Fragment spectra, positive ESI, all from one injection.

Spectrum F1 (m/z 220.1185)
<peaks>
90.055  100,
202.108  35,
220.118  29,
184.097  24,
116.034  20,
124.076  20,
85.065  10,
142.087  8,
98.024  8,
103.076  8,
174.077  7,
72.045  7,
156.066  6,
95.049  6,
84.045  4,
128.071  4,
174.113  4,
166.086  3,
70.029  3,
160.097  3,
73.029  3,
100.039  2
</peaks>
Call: Losses: H2O (water) to 202.108, H4O2 (two waters) to 184.097. Neutral formula C9H17NO5 ([M+H]+); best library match pantothenic acid, SMILES CC(C)(CO)C(O)C(=O)NCCC(=O)O. Isomers are not excluded. RT = 409 s

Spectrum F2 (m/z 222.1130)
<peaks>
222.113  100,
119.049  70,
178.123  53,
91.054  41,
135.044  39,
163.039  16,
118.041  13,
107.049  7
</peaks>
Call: Assigned ions: 178.123 C11H16NO+, 163.039 C9H7O3+, 135.044 C8H7O2+, 119.049 C8H7O+, 107.049 C7H7O+, 91.054 C7H7+. Composition C12H16NO3+; not identified further. RT = 406 s

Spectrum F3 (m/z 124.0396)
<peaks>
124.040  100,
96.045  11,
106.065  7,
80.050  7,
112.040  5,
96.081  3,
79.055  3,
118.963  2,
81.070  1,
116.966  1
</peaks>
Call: Fragment formulas: 96.045 C5H6NO+, 80.050 C5H6N+. C6H6NO2+; most likely C6H5NO2 as [M+H]+. No structure assigned. Likely class: Pyridines and derivatives. RT = 406 s.
Candidates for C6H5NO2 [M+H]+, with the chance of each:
- nicotinic acid, O=C(O)c1cccnc1, p=0.48
- Isonicotinic acid, O=C(O)c1ccncc1, p=0.04
- other, p=0.48

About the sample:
Study organism: Solanum lycopersicum
Mass spectrometer: Q Exactive
Preparation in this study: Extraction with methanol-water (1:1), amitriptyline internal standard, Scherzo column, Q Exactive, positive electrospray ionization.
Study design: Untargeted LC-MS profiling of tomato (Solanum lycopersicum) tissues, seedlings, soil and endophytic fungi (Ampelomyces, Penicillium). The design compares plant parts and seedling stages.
Material: soil
Method: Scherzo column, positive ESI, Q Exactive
Extract: methanol-water (1:1)
Study: Tomato Endophyte Positive Mode
Repository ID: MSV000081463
